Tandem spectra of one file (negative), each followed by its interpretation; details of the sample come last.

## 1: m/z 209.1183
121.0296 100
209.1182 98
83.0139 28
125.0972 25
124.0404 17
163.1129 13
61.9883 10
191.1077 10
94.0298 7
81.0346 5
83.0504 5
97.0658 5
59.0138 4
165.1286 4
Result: Composition C12H17O3-; not identified further. CE 27.5.
Peak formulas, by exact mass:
  209.1182 C12H17O3- (precursor)
  191.1077 C12H15O2- (H2O lost)
  165.1286 C11H17O- (CO2 lost)
  163.1129 C11H15O- (CH2O2 lost)
  125.0972 C8H13O- (C4H4O2 lost)
  121.0296 C7H5O2- (C5H12O lost)
  97.0658 C6H9O- (C6H8O2 lost)
  83.0504 C5H7O- (C7H10O2 lost)
  83.0139 C4H3O2- (C8H14O lost)
  81.0346 C5H5O- (C7H12O2 lost)
  59.0138 C2H3O2- (C10H14O lost)

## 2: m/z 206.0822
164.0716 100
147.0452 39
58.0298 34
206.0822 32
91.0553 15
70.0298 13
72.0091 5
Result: Level 2: N-acetylphenylalanine | C11H13NO3 | [M-H]- | CC(=O)NC(Cc1ccccc1)C(=O)O. Class: Organic acids and derivatives > Carboxylic acids and derivatives. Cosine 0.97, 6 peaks. CE 27.5.
Peak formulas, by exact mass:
  206.0822 C11H12NO3- (precursor)
  164.0716 C9H10NO2- (C2H2O lost)
  147.0452 C9H7O2- (*C(Cc1ccccc1)C(=O)O)
  91.0553 C7H7- (*Cc1ccccc1)
  72.0091 C2H2NO2- (C9H10O lost)
  70.0298 C3H4NO- (C8H8O2 lost)
  58.0298 C2H4NO- (C9H8O2 lost)

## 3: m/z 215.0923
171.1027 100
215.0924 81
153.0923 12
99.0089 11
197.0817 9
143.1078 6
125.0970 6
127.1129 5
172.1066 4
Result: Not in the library, but it fragments like 1,2-Cyclohexanedicarboxylic acid (O=C(O)C1CCCCC1C(=O)O) offset by +44.0262 = +C2H4O. (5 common, 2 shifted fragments) So [M-H]- of C10H16O5. Treat the relationship as a lead only. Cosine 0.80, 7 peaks. CE 27.5.
Peak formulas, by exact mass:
  215.0924 C10H15O5- (precursor)
  197.0817 C10H13O4- (H2O lost)
  171.1027 C9H15O3- (CO2 lost)
  153.0923 C9H13O2- (CH2O3 lost)
  127.1129 C8H15O- (C2O4 lost)

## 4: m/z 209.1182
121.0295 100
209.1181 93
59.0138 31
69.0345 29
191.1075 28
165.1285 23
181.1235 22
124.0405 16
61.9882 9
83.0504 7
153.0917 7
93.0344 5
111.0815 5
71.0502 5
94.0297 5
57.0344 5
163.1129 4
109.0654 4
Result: Composition C12H17O3-; not identified further. CE 27.5.
Peak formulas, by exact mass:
  209.1181 C12H17O3- (precursor)
  191.1075 C12H15O2- (H2O lost)
  181.1235 C11H17O2- (CO lost)
  165.1285 C11H17O- (CO2 lost)
  163.1129 C11H15O- (CH2O2 lost)
  153.0917 C9H13O2- (C3H4O lost)
  121.0295 C7H5O2- (C5H12O lost)
  111.0815 C7H11O- (C5H6O2 lost)
  109.0654 C7H9O- (C5H8O2 lost)
  93.0344 C6H5O- (C6H12O2 lost)
  83.0504 C5H7O- (C7H10O2 lost)
  71.0502 C4H7O- (C8H10O2 lost)
  69.0345 C4H5O- (C8H12O2 lost)
  59.0138 C2H3O2- (C10H14O lost)
  57.0344 C3H5O- (C9H12O2 lost)

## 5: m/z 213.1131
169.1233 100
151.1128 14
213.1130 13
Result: C11H17O4-; most likely C11H18O4 as [M-H]-. No structure assigned. CE 27.5.
Peak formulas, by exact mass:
  213.1130 C11H17O4- (precursor)
  169.1233 C10H17O2- (CO2 lost)
  151.1128 C10H15O- (CH2O3 lost)

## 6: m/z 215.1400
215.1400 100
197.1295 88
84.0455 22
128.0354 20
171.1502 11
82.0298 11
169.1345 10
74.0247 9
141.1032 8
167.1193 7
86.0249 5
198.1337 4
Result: Composition C10H19N2O3-; not identified further. Class: Carboxylic acids and derivatives. CE 27.5.
Peak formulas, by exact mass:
  215.1400 C10H19N2O3- (precursor)
  197.1295 C10H17N2O2- (H2O lost)
  171.1502 C9H19N2O- (CO2 lost)
  169.1345 C9H17N2O- (CH2O2 lost)
  167.1193 C9H15N2O- (CH4O2 lost)
  141.1032 C7H13N2O- (C3H6O2 lost)
  128.0354 C5H6NO3- (C5H13N lost)
  86.0249 C3H4NO2- (C7H15NO lost)
  84.0455 C4H6NO- (C6H13NO2 lost)
  82.0298 C4H4NO- (C6H15NO2 lost)
  74.0247 C2H4NO2- (C8H15NO lost)

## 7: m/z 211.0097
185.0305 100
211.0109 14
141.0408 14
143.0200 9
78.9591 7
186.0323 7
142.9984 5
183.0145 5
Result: Unassigned. CE 27.5.

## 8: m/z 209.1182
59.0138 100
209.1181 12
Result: [M-H]-, C12H18O3, CCC=CCC1C(=O)CCC1CC(=O)O, Jasmonic acid [level 2]. (Lipids and lipid-like molecules > Fatty Acyls). CE 27.5.
Peak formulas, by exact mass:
  209.1181 C12H17O3- (precursor)
  59.0138 C2H3O2- acetate or sugar cross-ring ion

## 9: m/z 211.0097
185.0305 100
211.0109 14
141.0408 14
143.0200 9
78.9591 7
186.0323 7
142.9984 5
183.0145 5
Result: No confident match or formula. CE 27.5.

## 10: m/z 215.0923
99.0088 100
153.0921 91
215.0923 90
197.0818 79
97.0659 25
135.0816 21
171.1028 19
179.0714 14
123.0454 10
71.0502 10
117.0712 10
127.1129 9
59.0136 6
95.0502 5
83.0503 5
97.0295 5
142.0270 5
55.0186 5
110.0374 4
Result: Level 3: related to the [M-H]- ion of 4-Oxododecanedioic acid, O=C(O)CCCCCCCC(=O)CCC(=O)O, with -C2H4 (-28.0313 Da). 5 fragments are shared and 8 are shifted. That gives C10H16O5 ([M-H]-). Most simply C2H4 fewer (chain two carbons shorter), position undetermined. Treat the relationship as a lead only. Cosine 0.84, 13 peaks. CE 27.5.
Peak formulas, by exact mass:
  215.0923 C10H15O5- (precursor)
  197.0818 C10H13O4- (H2O lost)
  179.0714 C10H11O3- (2 H2O lost)
  171.1028 C9H15O3- (CO2 lost)
  153.0921 C9H13O2- (CH2O3 lost)
  135.0816 C9H11O- (CH4O4 lost)
  127.1129 C8H15O- (C2O4 lost)
  99.0088 C4H3O3- (C6H12O2 lost)
  97.0659 C6H9O- (C4H6O4 lost)
  97.0295 C5H5O2- (C5H10O3 lost)
  95.0502 C6H7O- (C4H8O4 lost)
  71.0502 C4H7O- (C6H8O4 lost)
  59.0136 C2H3O2- (C8H12O3 lost)
  55.0186 C3H3O- (C7H12O4 lost)

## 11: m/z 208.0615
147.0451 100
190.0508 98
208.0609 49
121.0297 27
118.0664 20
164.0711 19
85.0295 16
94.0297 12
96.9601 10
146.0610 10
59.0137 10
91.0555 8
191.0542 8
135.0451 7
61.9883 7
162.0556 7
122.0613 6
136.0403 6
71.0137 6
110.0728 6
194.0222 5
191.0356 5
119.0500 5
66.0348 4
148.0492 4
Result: Composition C10H10NO4-; not identified further. CE 27.5.
Peak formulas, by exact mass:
  208.0609 C10H10NO4- (precursor)
  191.0356 C10H7O4- (NH3 lost)
  190.0508 C10H8NO3- (H2O lost)
  162.0556 C9H8NO2- (CH2O2 lost)
  147.0451 C9H7O2- (CH3NO2 lost)
  146.0610 C9H8NO- (CH2O3 lost)
  136.0403 C7H6NO2- (C3H4O2 lost)
  135.0451 C8H7O2- (C2H3NO2 lost)
  122.0613 C7H8NO- (C3H2O3 lost)
  121.0297 C7H5O2- (C3H5NO2 lost)
  119.0500 C8H7O- (C2H3NO3 lost)
  118.0664 C8H8N- (C2H2O4 lost)
  94.0297 C5H4NO- (C5H6O3 lost)
  91.0555 C7H7- (C3H3NO4 lost)
  85.0295 C4H5O2- (C6H5NO2 lost)
  71.0137 C3H3O2- (C7H7NO2 lost)
  66.0348 C4H4N- (C6H6O4 lost)
  59.0137 C2H3O2- (C8H7NO2 lost)

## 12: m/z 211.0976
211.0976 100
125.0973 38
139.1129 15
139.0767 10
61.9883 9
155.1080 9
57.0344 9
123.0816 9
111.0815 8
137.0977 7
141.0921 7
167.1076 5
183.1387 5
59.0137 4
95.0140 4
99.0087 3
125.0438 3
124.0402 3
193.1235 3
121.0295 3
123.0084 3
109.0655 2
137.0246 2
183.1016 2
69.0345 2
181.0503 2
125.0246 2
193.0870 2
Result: Composition C11H15O4-; not identified further. CE 27.5.
Peak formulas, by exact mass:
  211.0976 C11H15O4- (precursor)
  193.0870 C11H13O3- (H2O lost)
  181.0503 C9H9O4- (C2H6 lost)
  167.1076 C10H15O2- (CO2 lost)
  155.1080 C9H15O2- (C2O2 lost)
  141.0921 C8H13O2- (C3H2O2 lost)
  139.1129 C9H15O- (C2O3 lost)
  139.0767 C8H11O2- (C3H4O2 lost)
  137.0977 C9H13O- (C2H2O3 lost)
  137.0246 C7H5O3- (C4H10O lost)
  125.0973 C8H13O- (C3H2O3 lost)
  125.0246 C6H5O3- (C5H10O lost)
  123.0816 C8H11O- (C3H4O3 lost)
  121.0295 C7H5O2- (C4H10O2 lost)
  111.0815 C7H11O- (C4H4O3 lost)
  109.0655 C7H9O- (C4H6O3 lost)
  99.0087 C4H3O3- (C7H12O lost)
  95.0140 C5H3O2- (C6H12O2 lost)
  69.0345 C4H5O- (C7H10O3 lost)
  59.0137 C2H3O2- (C9H12O2 lost)
  57.0344 C3H5O- (C8H10O3 lost)

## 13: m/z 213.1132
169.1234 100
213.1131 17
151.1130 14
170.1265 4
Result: C11H17O4-; most likely C11H18O4 as [M-H]-. No structure assigned. CE 27.5.
Peak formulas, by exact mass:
  213.1131 C11H17O4- (precursor)
  169.1234 C10H17O2- (CO2 lost)
  151.1130 C10H15O- (CH2O3 lost)

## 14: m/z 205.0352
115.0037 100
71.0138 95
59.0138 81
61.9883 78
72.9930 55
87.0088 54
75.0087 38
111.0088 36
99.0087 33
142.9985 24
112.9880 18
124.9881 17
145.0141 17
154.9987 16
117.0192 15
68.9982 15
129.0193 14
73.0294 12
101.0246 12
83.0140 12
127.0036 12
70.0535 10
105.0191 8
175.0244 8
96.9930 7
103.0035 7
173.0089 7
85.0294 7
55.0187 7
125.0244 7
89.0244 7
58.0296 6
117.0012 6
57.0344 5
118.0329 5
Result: Composition C7H9O7-; not identified further. CE 27.5.
Peak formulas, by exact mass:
  175.0244 C6H7O6- (CH2O lost)
  173.0089 C6H5O6- (CH4O lost)
  145.0141 C5H5O5- (C2H4O2 lost)
  142.9985 C5H3O5- (C2H6O2 lost)
  129.0193 C5H5O4- (C2H4O3 lost)
  127.0036 C5H3O4- (C2H6O3 lost)
  125.0244 C6H5O3- (CH4O4 lost)
  117.0192 C4H5O4- (C3H4O3 lost)
  115.0037 C4H3O4- (C3H6O3 lost)
  112.9880 C4HO4- (C3H8O3 lost)
  111.0088 C5H3O3- (C2H6O4 lost)
  105.0191 C3H5O4- (C4H4O3 lost)
  103.0035 C3H3O4- (C4H6O3 lost)
  101.0246 C4H5O3- (C3H4O4 lost)
  99.0087 C4H3O3- (C3H6O4 lost)
  96.9930 C4HO3- (C3H8O4 lost)
  89.0244 C3H5O3- (C4H4O4 lost)
  87.0088 C3H3O3- (C4H6O4 lost)
  85.0294 C4H5O2- (C3H4O5 lost)
  83.0140 C4H3O2- (C3H6O5 lost)
  75.0087 C2H3O3- (C5H6O4 lost)
  73.0294 C3H5O2- (C4H4O5 lost)
  72.9930 C2HO3- (C5H8O4 lost)
  71.0138 C3H3O2- (C4H6O5 lost)
  68.9982 C3HO2- (C4H8O5 lost)
  59.0138 C2H3O2- (C5H6O5 lost)
  57.0344 C3H5O- (C4H4O6 lost)
  55.0187 C3H3O- (C4H6O6 lost)

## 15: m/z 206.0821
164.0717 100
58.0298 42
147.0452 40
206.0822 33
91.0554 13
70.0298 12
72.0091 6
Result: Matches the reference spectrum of N-acetylphenylalanine. Formula C11H13NO3, ion [M-H]-, structure CC(=O)NC(Cc1ccccc1)C(=O)O. Class: Organic acids and derivatives / Carboxylic acids and derivatives. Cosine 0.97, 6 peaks. CE 27.5.
Peak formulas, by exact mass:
  206.0822 C11H12NO3- (precursor)
  164.0717 C9H10NO2- (C2H2O lost)
  147.0452 C9H7O2- (*C(Cc1ccccc1)C(=O)O)
  91.0554 C7H7- (*Cc1ccccc1)
  72.0091 C2H2NO2- (C9H10O lost)
  70.0298 C3H4NO- (C8H8O2 lost)
  58.0298 C2H4NO- (C9H8O2 lost)

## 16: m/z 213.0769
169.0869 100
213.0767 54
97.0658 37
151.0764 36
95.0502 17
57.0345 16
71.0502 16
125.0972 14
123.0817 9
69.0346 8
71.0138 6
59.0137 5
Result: Level 3: related to the [M-H]- ion of 5-(4-methyl-5-oxo-2H-furan-3-yl)pentanoic acid, CC1=C(CCCCC(=O)O)COC1=O, with +O (+15.9949 Da). (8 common, 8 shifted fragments) Formula C10H14O5, [M-H]-. Treat the relationship as a lead only. CE 27.5.
Peak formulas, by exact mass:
  213.0767 C10H13O5- (precursor)
  169.0869 C9H13O3- (CO2 lost)
  151.0764 C9H11O2- (CH2O3 lost)
  125.0972 C8H13O- (C2O4 lost)
  123.0817 C8H11O- (C2H2O4 lost)
  97.0658 C6H9O- (C4H4O4 lost)
  95.0502 C6H7O- (C4H6O4 lost)
  71.0502 C4H7O- (C6H6O4 lost)
  71.0138 C3H3O2- (C7H10O3 lost)
  69.0346 C4H5O- (C6H8O4 lost)
  59.0137 C2H3O2- (C8H10O3 lost)
  57.0345 C3H5O- (C7H8O4 lost)

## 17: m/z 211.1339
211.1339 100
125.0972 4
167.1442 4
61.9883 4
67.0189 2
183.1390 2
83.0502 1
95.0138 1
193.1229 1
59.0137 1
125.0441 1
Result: Composition C12H19O3-; not identified further. CE 27.5.
Peak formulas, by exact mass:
  211.1339 C12H19O3- (precursor)
  183.1390 C11H19O2- (CO lost)
  167.1442 C11H19O- (CO2 lost)
  125.0972 C8H13O- (C4H6O2 lost)
  95.0138 C5H3O2- (C7H16O lost)
  83.0502 C5H7O- (C7H12O2 lost)
  67.0189 C4H3O- (C8H16O2 lost)
  59.0137 C2H3O2- (C10H16O lost)

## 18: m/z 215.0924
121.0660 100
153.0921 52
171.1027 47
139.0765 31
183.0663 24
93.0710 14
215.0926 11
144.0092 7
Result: C10H15O5-; most likely C10H16O5 as [M-H]-. No structure assigned. CE 27.5.
Peak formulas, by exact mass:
  215.0926 C10H15O5- (precursor)
  183.0663 C9H11O4- (CH4O lost)
  171.1027 C9H15O3- (CO2 lost)
  153.0921 C9H13O2- (CH2O3 lost)
  139.0765 C8H11O2- (C2H4O3 lost)
  121.0660 C8H9O- (C2H6O4 lost)
  93.0710 C7H9- (C3H6O5 lost)

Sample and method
Organism listed for the study: Lycium chinense
Mass spectrometer: Q Exactive
Data set: Reference metabolome of Lycium chinense, several tissues, redundant spectra removed
